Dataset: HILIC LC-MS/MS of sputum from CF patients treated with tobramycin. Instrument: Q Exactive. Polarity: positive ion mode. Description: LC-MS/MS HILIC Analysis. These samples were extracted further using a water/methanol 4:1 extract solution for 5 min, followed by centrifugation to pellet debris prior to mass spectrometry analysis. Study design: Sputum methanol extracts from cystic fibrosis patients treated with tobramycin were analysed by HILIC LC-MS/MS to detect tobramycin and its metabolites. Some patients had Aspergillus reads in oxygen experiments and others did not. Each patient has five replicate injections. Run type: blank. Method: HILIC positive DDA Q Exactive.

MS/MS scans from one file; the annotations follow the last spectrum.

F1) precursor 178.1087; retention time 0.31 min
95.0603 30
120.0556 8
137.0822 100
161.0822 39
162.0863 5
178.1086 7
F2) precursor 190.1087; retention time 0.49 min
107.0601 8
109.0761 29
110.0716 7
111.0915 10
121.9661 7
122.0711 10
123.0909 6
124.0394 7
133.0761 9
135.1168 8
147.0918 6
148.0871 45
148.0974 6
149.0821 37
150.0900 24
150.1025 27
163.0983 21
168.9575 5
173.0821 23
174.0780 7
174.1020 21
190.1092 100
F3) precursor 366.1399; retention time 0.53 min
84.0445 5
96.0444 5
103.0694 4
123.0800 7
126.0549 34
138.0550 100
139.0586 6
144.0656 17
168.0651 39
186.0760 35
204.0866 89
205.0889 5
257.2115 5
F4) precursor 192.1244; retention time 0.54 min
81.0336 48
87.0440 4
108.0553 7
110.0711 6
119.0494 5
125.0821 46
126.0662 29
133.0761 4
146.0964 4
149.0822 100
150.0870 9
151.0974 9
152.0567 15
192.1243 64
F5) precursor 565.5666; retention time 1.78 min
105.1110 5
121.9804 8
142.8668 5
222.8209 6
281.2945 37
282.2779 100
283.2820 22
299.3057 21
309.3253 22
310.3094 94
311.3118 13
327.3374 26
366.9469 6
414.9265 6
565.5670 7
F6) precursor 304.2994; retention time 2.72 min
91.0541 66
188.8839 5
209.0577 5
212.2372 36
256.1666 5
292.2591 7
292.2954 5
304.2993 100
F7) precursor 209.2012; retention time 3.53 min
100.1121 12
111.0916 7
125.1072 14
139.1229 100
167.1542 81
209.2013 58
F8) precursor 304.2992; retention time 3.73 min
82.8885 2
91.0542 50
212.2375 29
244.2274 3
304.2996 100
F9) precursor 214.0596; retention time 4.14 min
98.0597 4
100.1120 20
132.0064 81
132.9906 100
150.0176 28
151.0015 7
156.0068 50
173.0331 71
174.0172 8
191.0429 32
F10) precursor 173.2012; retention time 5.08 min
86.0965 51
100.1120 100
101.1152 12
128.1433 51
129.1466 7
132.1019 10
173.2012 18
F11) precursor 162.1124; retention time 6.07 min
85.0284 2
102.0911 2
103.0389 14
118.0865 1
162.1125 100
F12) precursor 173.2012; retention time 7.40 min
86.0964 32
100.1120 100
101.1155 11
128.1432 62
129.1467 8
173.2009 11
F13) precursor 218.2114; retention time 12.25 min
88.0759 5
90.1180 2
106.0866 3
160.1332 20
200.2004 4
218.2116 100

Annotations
F1 (178.1087): The ion is C8H12N5+.
Peak assignments: 95.0603 = C5H7N2+ (C3H5N3 lost); 120.0556 = C6H6N3+ (C2H6N2 lost); 137.0822 = C6H9N4+ (C2H3N lost); 161.0822 = C8H9N4+ (NH3 lost); 178.1086 = C8H12N5+ precursor
F2 (190.1087): The ion is C9H12N5+.
Peak assignments: 107.0601 = C6H7N2+ (C3H5N3 lost); 109.0761 = C6H9N2+ (C3H3N3 lost); 110.0716 = C5H8N3+ (C4H4N2 lost); 122.0711 = C6H8N3+ (C3H4N2 lost); 123.0909 = C7H11N2+ (C2HN3 lost); 133.0761 = C8H9N2+ (CH3N3 lost); 148.0871 = C8H10N3+ (CH2N2 lost); 149.0821 = C7H9N4+ (C2H3N lost); 150.0900 = C7H10N4+•; 150.1025 = C8H12N3+ (CN2 lost); 163.0983 = C8H11N4+ (HCN lost); 173.0821 = C9H9N4+ (NH3 lost); 174.0780 = C8H8N5+ (CH4 lost); 190.1092 = C9H12N5+ precursor
F3 (366.1399): [M+H-H2O]+ of C14H25NO11: Gal.beta.1-4GlcNAc, CC(=O)NC1C(O)OC(CO)C(OC2OC(CO)C(O)C(O)C2O)C1O, or an isomer much like it. Likely class: Organooxygen compounds.
Chance of each structure for C14H25NO11 [M+H-H2O]+: Glycan Lacto-N-biose, CC(=O)NC1C(O)OC(CO)C(O)C1OC1OC(CO)C(O)C(O)C1O (6%); Gal.beta.1-4GlcNAc, CC(=O)NC1C(O)OC(CO)C(OC2OC(CO)C(O)C(O)C2O)C1O (4%); other (90%)
Peak assignments: 84.0445 = C4H6NO+; 96.0444 = C5H6NO+; 123.0800 = C8H11O+; 126.0549 = C6H8NO2+; 138.0550 = C7H8NO2+; 144.0656 = C6H10NO3+; 168.0651 = C8H10NO3+ (C6H14O7 lost); 186.0760 = C8H12NO4+ (C6H12O6 lost); 204.0866 = C8H14NO5+ (C6H10O5 lost)
F4 (192.1244): The ion is C9H14N5+.
Peak assignments: 108.0553 = C5H6N3+ (C4H8N2 lost); 110.0711 = C5H8N3+ (C4H6N2 lost); 125.0821 = C5H9N4+ (C4H5N lost); 133.0761 = C8H9N2+ (CH5N3 lost); 149.0822 = C7H9N4+ (C2H5N lost); 151.0974 = C7H11N4+ (C2H3N lost); 192.1243 = C9H14N5+ precursor
F5 (565.5666): C36H73N2O2+; most likely C36H72N2O2 as [M+H]+. No structure assigned. Likely class: Fatty Acyls.
Chance of each structure for C36H72N2O2 [M+H]+: N-[2-(hexadecanoylamino)ethyl]octadecanamide, CCCCCCCCCCCCCCCCCC(=O)NCCNC(=O)CCCCCCCCCCCCCCC (56%); other (44%)
Peak assignments: 281.2945 = C18H37N2+; 282.2779 = C18H36NO+; 299.3057 = C18H39N2O+; 309.3253 = C20H41N2+; 310.3094 = C20H40NO+; 327.3374 = C20H43N2O+; 565.5670 = C36H73N2O2+ precursor
F6 (304.2994): The ion is C21H38N+.
Peak assignments: 91.0541 = C7H7+; 212.2372 = C14H30N+ (C7H8 lost); 304.2993 = C21H38N+ precursor
F7 (209.2012): The ion is C13H25N2+.
Peak assignments: 100.1121 = C6H14N+ (C7H11N lost); 111.0916 = C6H11N2+ (C7H14 lost); 125.1072 = C7H13N2+ (C6H12 lost); 139.1229 = C8H15N2+ (C5H10 lost); 167.1542 = C10H19N2+ (C3H6 lost); 209.2013 = C13H25N2+ precursor
F8 (304.2992): The ion is C21H38N+.
Peak assignments: 91.0542 = C7H7+; 212.2375 = C14H30N+ (C7H8 lost); 304.2996 = C21H38N+ precursor
F9 (214.0596): Not annotated.
F10 (173.2012): C10H25N2+; most likely C10H24N2 as [M+H]+. No structure assigned. Likely class: Organonitrogen compounds.
Chance of each structure for C10H24N2 [M+H]+: 1-N,1-N,3-N-triethylbutane-1,3-diamine, CCNC(C)CCN(CC)CC (14%); other (86%)
Peak assignments: 86.0965 = C5H12N+ (C5H13N lost); 100.1120 = C6H14N+ (C4H11N lost); 128.1433 = C8H18N+ (C2H7N lost); 173.2012 = C10H25N2+ precursor
F11 (162.1124): The ion is C7H16NO3+.
Peak assignments: 85.0284 = C4H5O2+ (C3H11NO lost); 102.0911 = C5H12NO+ (C2H4O2 lost); 103.0389 = C4H7O3+ (C3H9N lost); 118.0865 = C5H12NO2+ (C2H4O lost); 162.1125 = C7H16NO3+ precursor
F12 (173.2012): C10H25N2+; most likely C10H24N2 as [M+H]+. No structure assigned.
Chance of each structure for C10H24N2 [M+H]+: 1-N,1-N,3-N-triethylbutane-1,3-diamine, CCNC(C)CCN(CC)CC (14%); other (86%)
Peak assignments: 86.0964 = C5H12N+ (C5H13N lost); 100.1120 = C6H14N+ (C4H11N lost); 128.1432 = C8H18N+ (C2H7N lost); 173.2009 = C10H25N2+ precursor
F13 (218.2114): The ion is C12H28NO2+.
Peak assignments: 160.1332 = C8H18NO2+ (C4H10 lost); 200.2004 = C12H26NO+ (H2O lost); 218.2116 = C12H28NO2+ precursor
